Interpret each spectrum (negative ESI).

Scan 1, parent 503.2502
59.0138 100 C2H3O2-
71.0138 9 C3H3O2-
73.0293 4
85.0296 3
87.0085 3
89.0244 11 C3H5O3-
101.0242 8 C4H5O3-
113.0241 8 C5H5O3-
341.1960 8
399.2401 5 C21H35O7-
401.2144 2
459.2603 4 C23H39O9- (CO2 lost)
Annotation: Ion C24H39O11-, likely [M-H]- of C24H40O11; structure open. Likely class: Prenol lipids. Energy setting: 27.5.

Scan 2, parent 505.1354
59.0138 35 C2H3O2-
71.0136 13 C3H3O2-
89.0243 22 C3H5O3-
101.0242 17 C4H5O3-
113.0244 11 C5H5O3-
119.0346 4
204.0991 2
214.0387 2
223.0393 8
235.0399 3
238.0630 11
250.0641 4
251.0348 17
253.0510 3
255.0288 4
263.2015 4
265.1807 14
266.0584 29 C16H10O4-•
281.0811 23
294.7609 2
298.0478 4
299.0925 55 C17H15O5-
301.1005 2
314.1212 2
325.0718 100 C18H13O6-
409.9389 2
445.2451 3
487.2582 2
Annotation: Ion C24H25O12-, likely [M-H]- of C24H26O12; structure open. Energy setting: 27.5.

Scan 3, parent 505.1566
59.0138 48 C2H3O2-
71.0137 47 C3H3O2-
73.0294 12 C3H5O2-
83.0136 3
85.0294 21 C4H5O2-
89.0243 17 C3H5O3-
95.0138 4
96.9600 20
101.0243 28 C4H5O3-
102.9858 4
113.0244 27 C5H5O3-
119.0347 3
123.0087 34
123.0442 2
124.0165 50 C6H4O3-•
125.0239 2
137.0241 3
138.0322 55 C7H6O3-•
139.0400 100 C7H7O3-
149.0242 3
161.0456 10 C6H9O5-
161.0590 2
163.0410 3
164.0469 2
179.0710 13 C10H11O3-
181.0504 10 C9H9O4-
283.0828 3
301.0921 8
343.1033 35 C15H19O9-
463.1464 41 C19H27O13- (C2H2O lost)
484.3897 2
505.1570 76 C21H29O14- precursor
Annotation: Composition C21H29O14-; not identified further. Energy setting: 27.5.

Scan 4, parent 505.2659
54.0529 1
59.0138 25 C2H3O2-
67.0060 1
69.0897 1
71.0138 8 C3H3O2-
71.0500 2 C4H7O-
73.0294 2 C3H5O2-
85.0298 1 C4H5O2-
89.0245 11 C3H5O3-
101.0241 12 C4H5O3-
109.0660 2 C7H9O-
111.0813 2 C7H11O-
113.0244 7 C5H5O3-
119.0348 2 C4H7O4-
121.1024 2 C9H13-
139.0762 8 C8H11O2-
173.0805 2
203.0929 19 C9H15O5-
207.1729 1
261.1858 1 C17H25O2-
297.0766 1
298.1093 1
307.1924 2 C18H27O4-
325.2027 14 C18H29O5-
327.2174 10 C18H31O5-
343.2146 10
505.2664 100 C24H41O11- precursor
Annotation: Composition C24H41O11-; not identified further. Energy setting: 27.5.

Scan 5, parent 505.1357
59.0138 7 C2H3O2-
101.0242 2
105.0345 9 C7H5O-
134.0374 13 C8H6O2-•
148.0527 3
149.0244 98 C8H5O3-
149.0608 56 C9H9O2-
162.0327 8
163.0403 2
167.0349 2
175.0397 3
266.0947 3
269.1188 8 C17H17O3-
281.1182 4 C18H17O3-
283.0612 2
299.0931 100 C17H15O5-
299.1294 10 C18H19O4-
343.1182 21 C19H19O6-
461.1462 45 C23H25O10- (CO2 lost)
Annotation: Ion C24H25O12-, likely [M-H]- of C24H26O12; structure open. Energy setting: 27.5.

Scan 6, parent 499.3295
133.0533 14 C8H7NO-•
134.0611 41 C8H8NO-
139.0875 5 C7H11N2O-
153.0665 3 C7H9N2O2-
157.1343 7 C8H17N2O-
160.0402 5 C9H6NO2-
223.1457 8 C12H19N2O2-
245.1294 5 C14H17N2O2-
247.1453 100 C14H19N2O2-
273.1253 4 C15H17N2O3-
342.1453 23
358.2139 11 C20H28N3O3-
385.2007 7
499.3298 95 C28H43N4O4- precursor
Annotation: C28H44N4O4, seen as [M-H]-. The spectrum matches Adouetine X, CCC(C)C1NC(=O)C(NC(=O)C(CC(C)C)N(C)C)C(C(C)C)Oc2ccc(cc2)C=CNC1=O (MSI level 2). Regioisomers cannot be ruled out by MS2. Energy setting: 27.5.

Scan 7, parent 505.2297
59.0138 30 C2H3O2-
71.0138 26 C3H3O2-
73.0294 9 C3H5O2-
83.0138 4
85.0293 11 C4H5O2-
89.0243 13 C3H5O3-
99.0085 4 C4H3O3-
101.0242 34 C4H5O3-
113.0242 13 C5H5O3-
131.0347 9 C5H7O4-
161.0455 13 C6H9O5-
313.1657 18 C16H25O6-
445.2082 100 C21H33O10- (C2H4O2 lost)
Annotation: Composition C23H37O12-; not identified further. Likely class: Prenol lipids. Energy setting: 27.5.

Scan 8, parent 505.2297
59.0138 52 C2H3O2-
71.0138 42 C3H3O2-
73.0293 15 C3H5O2-
83.0138 8 C4H3O2-
85.0294 18 C4H5O2-
89.0243 13 C3H5O3-
99.0086 5 C4H3O3-
101.0243 49 C4H5O3-
113.0244 25 C5H5O3-
131.0349 19 C5H7O4-
143.0346 2
149.0609 2
151.0033 5
159.0301 5 C6H7O5-
161.0454 29 C6H9O5-
301.0718 14
313.1659 49 C16H25O6-
445.2080 100 C21H33O10- (C2H4O2 lost)
505.2283 7 C23H37O12- precursor
Annotation: Ion C23H37O12-, likely [M+CH3COO]- of C21H34O10; structure open. Likely class: Prenol lipids. Energy setting: 27.5.
Candidates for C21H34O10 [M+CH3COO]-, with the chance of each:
CC1(C)C2CC=C(COC3OC(COC4OC(CO)C(O)C4O)C(O)C(O)C3O)C1C2: 20%
CC1(C)C2C=C(COC3OC(COC4OCC(O)(CO)C4O)C(O)C(O)C3O)CC1C2: 17%
C=C1C(OC2OC(COC3OCC(O)(CO)C3O)C(O)C(O)C2O)CC2CC1C2(C)C: 15%
CC1(C)C2CC=C(COC3OC(COC4OCC(O)C(O)C4O)C(O)C(O)C3O)C1C2: 11%
CC1(C)C2CC=C(COC3OC(COC4OCC(O)(CO)C4O)C(O)C(O)C3O)C1C2: 5%
other: 32%

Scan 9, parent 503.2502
59.0138 100 C2H3O2-
71.0138 15 C3H3O2-
73.0293 8 C3H5O2-
85.0295 8 C4H5O2-
87.0449 3
89.0245 2
101.0244 7 C4H5O3-
113.0242 13 C5H5O3-
271.7785 2
301.1855 2
399.2374 32
417.2510 4
459.2587 10
503.2468 15 C24H39O11- precursor
Annotation: Ion C24H39O11-, likely [M-H]- of C24H40O11; structure open. Energy setting: 27.5.

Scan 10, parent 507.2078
57.0344 2
59.0137 68 C2H3O2-
71.0137 34 C3H3O2-
73.0294 43 C3H5O2-
75.0086 3
83.0137 11 C4H3O2-
85.0293 4 C4H5O2-
87.0086 8 C3H3O3-
89.0242 17 C3H5O3-
96.9606 3
101.0243 42 C4H5O3-
111.0090 2
113.0244 17 C5H5O3-
119.0348 4
139.0761 4
161.0451 3
169.1232 4 C10H17O2-
197.1174 2
215.1282 7
241.1428 2
362.6805 2
377.1821 3
447.2209 3
463.2190 100 C21H35O11- (CO2 lost)
Annotation: Composition C22H35O13-; not identified further. Energy setting: 27.5.

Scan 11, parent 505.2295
59.0138 100 C2H3O2-
71.0137 5 C3H3O2-
73.0293 5 C3H5O2-
89.0242 2
96.9600 5
101.0244 6 C4H5O3-
445.2076 11 C21H33O10- (C2H4O2 lost)
505.2265 5 C23H37O12- precursor
Annotation: Composition C23H37O12-; not identified further. Energy setting: 27.5.

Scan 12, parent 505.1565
59.0137 23 C2H3O2-
91.0552 100 C7H7-
96.9597 4
120.9962 2
135.0452 5 C8H7O2-
151.1641 2
163.0401 70 C9H7O3-
179.0348 9 C9H7O4-
281.0840 2
295.3685 2
445.2061 2
Annotation: Composition C21H29O14-; not identified further. Energy setting: 27.5.

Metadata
Organism listed for the study: Selaginella moellendorffii
Mass spectrometer: Q Exactive
Data set: Reference metabolome of Selaginella moellendorffii, several tissues, redundant spectra removed
